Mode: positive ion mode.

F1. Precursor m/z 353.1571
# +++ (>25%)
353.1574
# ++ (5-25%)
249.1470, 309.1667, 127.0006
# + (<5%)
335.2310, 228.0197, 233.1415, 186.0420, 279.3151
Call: Ion formula C16H26NaO7+; adduct and structure open. Energy setting: 27.5.
Assigned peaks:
127.0006 C3H4NaO4+
249.1470 C13H22NaO3+
309.1667 C15H26NaO5+
353.1574 precursor

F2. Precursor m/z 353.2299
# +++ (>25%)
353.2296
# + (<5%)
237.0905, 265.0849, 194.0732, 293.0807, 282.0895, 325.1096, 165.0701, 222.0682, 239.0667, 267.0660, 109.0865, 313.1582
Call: Unknown. Energy setting: 27.5.

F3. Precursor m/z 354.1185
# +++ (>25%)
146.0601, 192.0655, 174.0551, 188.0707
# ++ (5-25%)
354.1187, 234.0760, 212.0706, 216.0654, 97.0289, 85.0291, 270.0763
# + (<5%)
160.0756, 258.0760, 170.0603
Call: Likely formula C16H19NO8 ([M+H]+, ion C16H20NO8+). Energy setting: 27.5.
Assigned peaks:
85.0291 C4H5O2+
97.0289 C5H5O2+
146.0601 C9H8NO+
160.0756 C10H10NO+
170.0603 C11H8NO+
174.0551 C10H8NO2+
188.0707 C11H10NO2+
192.0655 C10H10NO3+
212.0706 C13H10NO2+
216.0654 C12H10NO3+
234.0760 C12H12NO4+
258.0760 C14H12NO4+
270.0763 C15H12NO4+
354.1187 precursor
Candidates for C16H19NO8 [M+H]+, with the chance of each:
O=C(O)CC1C(=O)N(C2OC(CO)C(O)C(O)C2O)c2ccccc21 (0.08)
O=C1Nc2ccccc2C1CC(=O)C1(O)C(O)OC(CO)C(O)C1O (0.04)
O=C(O)Cc1[nH]c2ccccc2c1OC1C(O)OC(CO)C(O)C1O (0.03)
not listed (0.85)

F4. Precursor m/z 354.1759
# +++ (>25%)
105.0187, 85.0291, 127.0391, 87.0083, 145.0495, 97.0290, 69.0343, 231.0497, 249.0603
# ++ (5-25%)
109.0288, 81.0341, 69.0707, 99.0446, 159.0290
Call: Likely formula C14H24O9 ([M+NH4]+, ion C14H28NO9+). Class: Fatty Acyls. Energy setting: 27.5.
Assigned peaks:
69.0343 C4H5O+
69.0707 C5H9+
81.0341 C5H5O+
85.0291 C4H5O2+
87.0083 C3H3O3+
97.0290 C5H5O2+
99.0446 C5H7O2+
105.0187 C3H5O4+
109.0288 C6H5O2+
127.0391 C6H7O3+
145.0495 C6H9O4+
159.0290 C6H7O5+
Candidates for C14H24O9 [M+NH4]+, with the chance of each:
CC(C)CCOC1OC(COC(=O)CC(=O)O)C(O)C(O)C1O (in silico) (0.07)
CCCCCOC1OC(COC(=O)CC(=O)O)C(O)C(O)C1O (in silico) (0.05)
not listed (0.88)

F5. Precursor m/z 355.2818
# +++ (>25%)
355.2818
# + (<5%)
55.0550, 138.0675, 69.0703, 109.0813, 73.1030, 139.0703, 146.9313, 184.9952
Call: No confident match or formula. Energy setting: 27.5.

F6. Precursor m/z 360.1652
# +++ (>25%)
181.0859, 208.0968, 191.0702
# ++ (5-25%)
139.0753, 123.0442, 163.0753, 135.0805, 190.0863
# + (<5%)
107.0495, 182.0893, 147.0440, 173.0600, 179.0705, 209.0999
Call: Ion formula C16H26NO8+; adduct and structure open. Energy setting: 27.5.
Assigned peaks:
107.0495 C7H7O+
123.0442 C7H7O2+
135.0805 C9H11O+
139.0753 C8H11O2+
163.0753 C10H11O2+
181.0859 C10H13O3+
190.0863 C11H12NO2+
191.0702 C11H11O3+
208.0968 C11H14NO3+

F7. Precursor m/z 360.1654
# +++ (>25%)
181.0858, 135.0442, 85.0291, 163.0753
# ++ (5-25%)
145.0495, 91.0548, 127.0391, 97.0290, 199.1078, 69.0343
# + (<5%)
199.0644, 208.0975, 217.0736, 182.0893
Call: Likely formula C16H22O8 ([M+NH4]+, ion C16H26NO8+). Energy setting: 27.5.
Assigned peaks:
69.0343 C4H5O+
85.0291 C4H5O2+
91.0548 C7H7+
97.0290 C5H5O2+
127.0391 C6H7O3+
135.0442 C8H7O2+
145.0495 C6H9O4+
163.0753 C10H11O2+
181.0858 C10H13O3+
208.0975 C11H14NO3+

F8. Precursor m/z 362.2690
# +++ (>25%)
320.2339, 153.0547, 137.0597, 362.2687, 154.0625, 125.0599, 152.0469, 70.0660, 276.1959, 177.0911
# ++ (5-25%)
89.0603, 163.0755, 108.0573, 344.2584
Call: Ion formula C22H36NO3+; adduct and structure open. Energy setting: 27.5.
Assigned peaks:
70.0660 C4H8N+
108.0573 C7H8O+•
125.0599 C7H9O2+
137.0597 C8H9O2+
152.0469 C8H8O3+•
153.0547 C8H9O3+
154.0625 C8H10O3+•
163.0755 C10H11O2+
177.0911 C11H13O2+
276.1959 C17H26NO2+
320.2339 C20H32O3+•
344.2584 C22H34NO2+
362.2687 precursor

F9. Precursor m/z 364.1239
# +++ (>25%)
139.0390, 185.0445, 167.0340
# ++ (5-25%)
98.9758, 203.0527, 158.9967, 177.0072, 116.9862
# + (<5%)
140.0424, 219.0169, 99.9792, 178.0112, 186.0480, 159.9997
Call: Likely formula C14H18O10 ([M+NH4]+, ion C14H22NO10+). Energy setting: 27.5.
Assigned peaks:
139.0390 C7H7O3+
167.0340 C8H7O4+
185.0445 C8H9O5+

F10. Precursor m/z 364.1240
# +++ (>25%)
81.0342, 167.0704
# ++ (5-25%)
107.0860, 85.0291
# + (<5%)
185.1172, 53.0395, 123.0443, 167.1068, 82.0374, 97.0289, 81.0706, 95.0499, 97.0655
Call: Likely formula C14H18O10 ([M+NH4]+, ion C14H22NO10+). Class: Organooxygen compounds. Energy setting: 27.5.
Assigned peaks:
53.0395 C4H5+
81.0342 C5H5O+
85.0291 C4H5O2+
107.0860 C8H11+
123.0443 C7H7O2+
167.0704 C9H11O3+
185.1172 C10H17O3+
Candidates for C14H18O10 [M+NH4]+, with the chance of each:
O=C(O)CC(=O)OCC1OC(OCc2ccco2)C(O)C(O)C1O (in silico) (0.16)
not listed (0.84)

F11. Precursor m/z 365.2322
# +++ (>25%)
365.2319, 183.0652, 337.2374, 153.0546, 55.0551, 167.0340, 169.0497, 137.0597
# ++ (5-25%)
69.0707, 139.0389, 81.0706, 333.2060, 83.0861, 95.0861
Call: Likely formula C21H32O5 ([M+H]+, ion C21H33O5+). Class: Organooxygen compounds. Energy setting: 27.5.
Assigned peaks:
55.0551 C4H7+
69.0707 C5H9+
81.0706 C6H9+
83.0861 C6H11+
95.0861 C7H11+
137.0597 C8H9O2+
139.0389 C7H7O3+
153.0546 C8H9O3+
167.0340 C8H7O4+
169.0497 C8H9O4+
183.0652 C9H11O4+
333.2060 C20H29O4+
337.2374 C20H33O4+
365.2319 precursor
Candidates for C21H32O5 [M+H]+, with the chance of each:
CCCCC1OC1CCCCCCCC1=C(OC)C(=O)C=C(OC)C1=O (0.07)
COC1=C(C)C(=O)C(O)=C(CCCCCCCCCCCC(C)=O)C1=O (in silico) (0.06)
COC1=C(CCCCCCCCCCCC(C)=O)C(=O)C(O)=C(C)C1=O (in silico) (0.06)
not listed (0.81)

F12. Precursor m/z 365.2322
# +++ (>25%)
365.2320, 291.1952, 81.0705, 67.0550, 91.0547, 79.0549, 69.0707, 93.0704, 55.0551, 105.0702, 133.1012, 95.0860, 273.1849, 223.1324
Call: Ion formula C21H33O5+; adduct and structure open. Energy setting: 27.5.
Assigned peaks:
55.0551 C4H7+
67.0550 C5H7+
69.0707 C5H9+
79.0549 C6H7+
81.0705 C6H9+
91.0547 C7H7+
93.0704 C7H9+
95.0860 C7H11+
105.0702 C8H9+
133.1012 C10H13+
223.1324 C13H19O3+
273.1849 C18H25O2+
291.1952 C18H27O3+
365.2320 precursor

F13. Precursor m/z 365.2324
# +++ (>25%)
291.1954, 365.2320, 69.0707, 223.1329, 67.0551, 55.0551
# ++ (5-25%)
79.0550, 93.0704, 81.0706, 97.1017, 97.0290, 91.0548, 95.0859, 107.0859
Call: Ion formula C21H33O5+; adduct and structure open. Energy setting: 27.5.
Assigned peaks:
55.0551 C4H7+
67.0551 C5H7+
69.0707 C5H9+
79.0550 C6H7+
81.0706 C6H9+
91.0548 C7H7+
93.0704 C7H9+
95.0859 C7H11+
97.0290 C5H5O2+
97.1017 C7H13+
107.0859 C8H11+
223.1329 C13H19O3+
291.1954 C18H27O3+
365.2320 precursor

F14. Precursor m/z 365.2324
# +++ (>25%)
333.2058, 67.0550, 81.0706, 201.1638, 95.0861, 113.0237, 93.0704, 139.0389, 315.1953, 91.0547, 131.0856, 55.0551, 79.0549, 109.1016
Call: Ion formula C21H33O5+; adduct and structure open. Energy setting: 27.5.
Assigned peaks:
55.0551 C4H7+
67.0550 C5H7+
79.0549 C6H7+
81.0706 C6H9+
91.0547 C7H7+
93.0704 C7H9+
95.0861 C7H11+
109.1016 C8H13+
113.0237 C5H5O3+
131.0856 C10H11+
139.0389 C7H7O3+
201.1638 C15H21+
315.1953 C20H27O3+
333.2058 C20H29O4+

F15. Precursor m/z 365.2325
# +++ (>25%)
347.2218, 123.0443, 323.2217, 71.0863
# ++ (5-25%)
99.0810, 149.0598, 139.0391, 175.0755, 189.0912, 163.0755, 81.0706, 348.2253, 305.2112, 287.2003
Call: Ion formula C21H33O5+; adduct and structure open. Energy setting: 27.5.
Assigned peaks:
71.0863 C5H11+
81.0706 C6H9+
99.0810 C6H11O+
123.0443 C7H7O2+
139.0391 C7H7O3+
149.0598 C9H9O2+
163.0755 C10H11O2+
175.0755 C11H11O2+
189.0912 C12H13O2+
287.2003 C19H27O2+
305.2112 C19H29O3+
323.2217 C19H31O4+
347.2218 C21H31O4+

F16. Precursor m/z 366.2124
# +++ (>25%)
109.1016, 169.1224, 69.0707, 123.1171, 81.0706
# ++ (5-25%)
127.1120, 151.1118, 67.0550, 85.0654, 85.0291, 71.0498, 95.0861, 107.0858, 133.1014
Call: Likely formula C16H28O8 ([M+NH4]+, ion C16H32NO8+). Energy setting: 27.5.
Assigned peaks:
67.0550 C5H7+
69.0707 C5H9+
71.0498 C4H7O+
81.0706 C6H9+
85.0291 C4H5O2+
85.0654 C5H9O+
95.0861 C7H11+
107.0858 C8H11+
109.1016 C8H13+
123.1171 C9H15+
127.1120 C8H15O+
133.1014 C10H13+
151.1118 C10H15O+
169.1224 C10H17O2+

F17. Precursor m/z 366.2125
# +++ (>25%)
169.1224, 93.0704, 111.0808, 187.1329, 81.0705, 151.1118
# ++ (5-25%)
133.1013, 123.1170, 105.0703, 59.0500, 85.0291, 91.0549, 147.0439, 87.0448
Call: Likely formula C16H28O8 ([M+NH4]+, ion C16H32NO8+). Energy setting: 27.5.
Assigned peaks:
59.0500 C3H7O+
81.0705 C6H9+
85.0291 C4H5O2+
87.0448 C4H7O2+
91.0549 C7H7+
93.0704 C7H9+
105.0703 C8H9+
111.0808 C7H11O+
123.1170 C9H15+
133.1013 C10H13+
147.0439 C9H7O2+
151.1118 C10H15O+
169.1224 C10H17O2+
187.1329 C10H19O3+

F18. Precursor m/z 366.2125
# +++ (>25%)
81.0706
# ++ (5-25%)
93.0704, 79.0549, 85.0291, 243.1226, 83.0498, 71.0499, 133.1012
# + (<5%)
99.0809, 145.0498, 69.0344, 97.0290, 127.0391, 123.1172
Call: Likely formula C16H28O8 ([M+NH4]+, ion C16H32NO8+). Energy setting: 27.5.
Assigned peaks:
69.0344 C4H5O+
71.0499 C4H7O+
79.0549 C6H7+
81.0706 C6H9+
83.0498 C5H7O+
85.0291 C4H5O2+
93.0704 C7H9+
99.0809 C6H11O+
133.1012 C10H13+
145.0498 C6H9O4+

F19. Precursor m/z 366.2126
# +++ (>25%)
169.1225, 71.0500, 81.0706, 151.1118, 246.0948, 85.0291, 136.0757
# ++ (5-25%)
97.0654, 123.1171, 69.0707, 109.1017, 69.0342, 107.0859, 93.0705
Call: Ion formula C16H32NO8+; adduct and structure open. Energy setting: 27.5.
Assigned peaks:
69.0342 C4H5O+
69.0707 C5H9+
71.0500 C4H7O+
81.0706 C6H9+
85.0291 C4H5O2+
93.0705 C7H9+
97.0654 C6H9O+
107.0859 C8H11+
109.1017 C8H13+
123.1171 C9H15+
151.1118 C10H15O+
169.1225 C10H17O2+

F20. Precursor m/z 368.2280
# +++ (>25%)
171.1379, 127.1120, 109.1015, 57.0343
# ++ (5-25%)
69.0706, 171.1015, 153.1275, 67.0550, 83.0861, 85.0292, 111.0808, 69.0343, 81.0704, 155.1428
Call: Likely formula C16H30O8 ([M+NH4]+, ion C16H34NO8+). Energy setting: 27.5.
Assigned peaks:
57.0343 C3H5O+
67.0550 C5H7+
69.0343 C4H5O+
69.0706 C5H9+
81.0704 C6H9+
83.0861 C6H11+
85.0292 C4H5O2+
109.1015 C8H13+
111.0808 C7H11O+
127.1120 C8H15O+
153.1275 C10H17O+
155.1428 C10H19O+
171.1015 C9H15O3+
171.1379 C10H19O2+

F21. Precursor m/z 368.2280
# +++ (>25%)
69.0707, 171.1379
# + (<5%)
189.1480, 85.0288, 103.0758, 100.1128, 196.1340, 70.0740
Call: No annotation. Energy setting: 27.5.

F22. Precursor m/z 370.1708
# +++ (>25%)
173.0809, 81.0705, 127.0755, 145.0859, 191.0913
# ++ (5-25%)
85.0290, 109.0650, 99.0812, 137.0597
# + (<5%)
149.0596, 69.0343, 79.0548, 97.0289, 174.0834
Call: Likely formula C14H24O10 ([M+NH4]+, ion C14H28NO10+). Energy setting: 27.5.
Assigned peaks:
69.0343 C4H5O+
79.0548 C6H7+
81.0705 C6H9+
85.0290 C4H5O2+
97.0289 C5H5O2+
99.0812 C6H11O+
109.0650 C7H9O+
127.0755 C7H11O2+
137.0597 C8H9O2+
145.0859 C7H13O3+
149.0596 C9H9O2+
173.0809 C8H13O4+
191.0913 C8H15O5+

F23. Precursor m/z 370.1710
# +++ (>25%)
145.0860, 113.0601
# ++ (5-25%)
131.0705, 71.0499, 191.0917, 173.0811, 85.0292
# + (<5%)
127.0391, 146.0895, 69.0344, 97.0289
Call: Likely formula C14H24O10 ([M+NH4]+, ion C14H28NO10+). Class: Fatty Acyls. Energy setting: 27.5.
Assigned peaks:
71.0499 C4H7O+
85.0292 C4H5O2+
113.0601 C6H9O2+
131.0705 C6H11O3+
145.0860 C7H13O3+
173.0811 C8H13O4+
191.0917 C8H15O5+

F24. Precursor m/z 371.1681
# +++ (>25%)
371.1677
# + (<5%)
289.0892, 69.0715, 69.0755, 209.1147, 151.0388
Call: Ion formula C16H28NaO8+; adduct and structure open. Energy setting: 27.5.
Assigned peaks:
151.0388 C8H7O3+
209.1147 C10H18NaO3+
289.0892 C10H18NaO8+
371.1677 precursor

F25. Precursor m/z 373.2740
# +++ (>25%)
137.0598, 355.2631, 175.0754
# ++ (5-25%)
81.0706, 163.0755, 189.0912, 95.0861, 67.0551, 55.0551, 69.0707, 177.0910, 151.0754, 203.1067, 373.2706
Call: Ion formula C24H37O3+; adduct and structure open. Energy setting: 27.5.
Assigned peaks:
55.0551 C4H7+
67.0551 C5H7+
69.0707 C5H9+
81.0706 C6H9+
95.0861 C7H11+
137.0598 C8H9O2+
151.0754 C9H11O2+
163.0755 C10H11O2+
175.0754 C11H11O2+
177.0910 C11H13O2+
189.0912 C12H13O2+
203.1067 C13H15O2+
355.2631 C24H35O2+
373.2706 precursor

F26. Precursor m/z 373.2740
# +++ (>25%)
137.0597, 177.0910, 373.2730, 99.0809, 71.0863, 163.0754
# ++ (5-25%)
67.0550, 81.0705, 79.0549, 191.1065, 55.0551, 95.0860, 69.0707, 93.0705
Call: Ion formula C24H37O3+; adduct and structure open. Energy setting: 27.5.
Assigned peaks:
55.0551 C4H7+
67.0550 C5H7+
69.0707 C5H9+
71.0863 C5H11+
79.0549 C6H7+
81.0705 C6H9+
93.0705 C7H9+
95.0860 C7H11+
99.0809 C6H11O+
137.0597 C8H9O2+
163.0754 C10H11O2+
177.0910 C11H13O2+
191.1065 C12H15O2+
373.2730 precursor

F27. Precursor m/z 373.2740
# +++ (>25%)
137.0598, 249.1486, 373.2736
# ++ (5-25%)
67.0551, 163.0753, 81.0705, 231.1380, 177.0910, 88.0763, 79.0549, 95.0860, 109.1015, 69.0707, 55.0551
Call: Ion formula C24H37O3+; adduct and structure open. Energy setting: 27.5.
Assigned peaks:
55.0551 C4H7+
67.0551 C5H7+
69.0707 C5H9+
79.0549 C6H7+
81.0705 C6H9+
95.0860 C7H11+
109.1015 C8H13+
137.0598 C8H9O2+
163.0753 C10H11O2+
177.0910 C11H13O2+
231.1380 C15H19O2+
249.1486 C15H21O3+
373.2736 precursor

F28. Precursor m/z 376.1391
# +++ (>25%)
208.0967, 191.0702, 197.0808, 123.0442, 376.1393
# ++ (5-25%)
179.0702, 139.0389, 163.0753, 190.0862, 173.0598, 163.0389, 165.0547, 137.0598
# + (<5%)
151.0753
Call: Ion formula C19H22NO7+; adduct and structure open. Class: Flavonoids. Energy setting: 27.5.
Assigned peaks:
123.0442 C7H7O2+
137.0598 C8H9O2+
139.0389 C7H7O3+
151.0753 C9H11O2+
163.0389 C9H7O3+
163.0753 C10H11O2+
165.0547 C9H9O3+
173.0598 C11H9O2+
179.0702 C10H11O3+
190.0862 C11H12NO2+
191.0702 C11H11O3+
197.0808 C10H13O4+
208.0967 C11H14NO3+
376.1393 precursor

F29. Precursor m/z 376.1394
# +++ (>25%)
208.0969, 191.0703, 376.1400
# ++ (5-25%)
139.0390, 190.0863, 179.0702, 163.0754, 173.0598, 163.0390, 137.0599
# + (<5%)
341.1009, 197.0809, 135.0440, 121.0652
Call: Ion formula C19H22NO7+; adduct and structure open. Class: Flavonoids. Energy setting: 27.5.
Assigned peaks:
137.0599 C8H9O2+
139.0390 C7H7O3+
163.0390 C9H7O3+
163.0754 C10H11O2+
173.0598 C11H9O2+
179.0702 C10H11O3+
190.0863 C11H12NO2+
191.0703 C11H11O3+
197.0809 C10H13O4+
208.0969 C11H14NO3+
376.1400 precursor

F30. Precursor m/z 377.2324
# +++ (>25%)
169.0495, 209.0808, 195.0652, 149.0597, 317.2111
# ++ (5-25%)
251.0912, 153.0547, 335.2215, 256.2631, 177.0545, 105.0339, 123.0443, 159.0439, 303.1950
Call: Ion formula C22H33O5+; adduct and structure open. Energy setting: 27.5.
Assigned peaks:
105.0339 C7H5O+
123.0443 C7H7O2+
149.0597 C9H9O2+
153.0547 C8H9O3+
159.0439 C10H7O2+
169.0495 C8H9O4+
177.0545 C10H9O3+
195.0652 C10H11O4+
209.0808 C11H13O4+
251.0912 C13H15O5+
303.1950 C19H27O3+
317.2111 C20H29O3+
335.2215 C20H31O4+

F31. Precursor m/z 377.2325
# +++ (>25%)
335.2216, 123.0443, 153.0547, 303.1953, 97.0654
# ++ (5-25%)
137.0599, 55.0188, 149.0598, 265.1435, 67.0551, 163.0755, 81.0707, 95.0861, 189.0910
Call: Ion formula C22H33O5+; adduct and structure open. Energy setting: 27.5.
Assigned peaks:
55.0188 C3H3O+
67.0551 C5H7+
81.0707 C6H9+
95.0861 C7H11+
97.0654 C6H9O+
123.0443 C7H7O2+
137.0599 C8H9O2+
149.0598 C9H9O2+
153.0547 C8H9O3+
163.0755 C10H11O2+
189.0910 C12H13O2+
265.1435 C15H21O4+
303.1953 C19H27O3+
335.2216 C20H31O4+

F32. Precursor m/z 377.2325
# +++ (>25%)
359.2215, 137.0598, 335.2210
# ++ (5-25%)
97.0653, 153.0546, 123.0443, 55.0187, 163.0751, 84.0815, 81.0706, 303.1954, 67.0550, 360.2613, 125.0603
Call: Precursor ion composition C22H33O5+; no structure assigned. Energy setting: 27.5.
Assigned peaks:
55.0187 C3H3O+
67.0550 C5H7+
81.0706 C6H9+
97.0653 C6H9O+
123.0443 C7H7O2+
125.0603 C7H9O2+
137.0598 C8H9O2+
153.0546 C8H9O3+
163.0751 C10H11O2+
303.1954 C19H27O3+
335.2210 C20H31O4+
359.2215 C22H31O4+

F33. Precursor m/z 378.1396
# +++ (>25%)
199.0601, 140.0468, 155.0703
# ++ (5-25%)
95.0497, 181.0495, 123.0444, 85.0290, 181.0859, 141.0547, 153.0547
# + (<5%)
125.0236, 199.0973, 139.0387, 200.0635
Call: Glucosyringic acid, COc1cc(C(=O)O)cc(OC)c1OC1OC(CO)C(O)C(O)C1O or a close isomer (C15H20O10, [M+NH4]+). Class: Tannins. Energy setting: 27.5.
Assigned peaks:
85.0290 C4H5O2+
95.0497 C6H7O+
123.0444 C7H7O2+
125.0236 C6H5O3+
140.0468 C7H8O3+•
141.0547 C7H9O3+
153.0547 C8H9O3+
155.0703 C8H11O3+
181.0495 C9H9O4+
181.0859 C10H13O3+
199.0601 C9H11O5+
199.0973 C10H15O4+
Candidates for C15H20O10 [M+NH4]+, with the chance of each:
Glucosyringic acid, COc1cc(C(=O)O)cc(OC)c1OC1OC(CO)C(O)C(O)C1O (0.39)
Benzoic acid + 1O, 2MeO, O-Hex, COc1cc(C(=O)OC2OC(CO)C(O)C(O)C2O)cc(OC)c1O (0.12)
not listed (0.49)

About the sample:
Source given for the study: Ardisia japonica
MS platform: Q Exactive
Title: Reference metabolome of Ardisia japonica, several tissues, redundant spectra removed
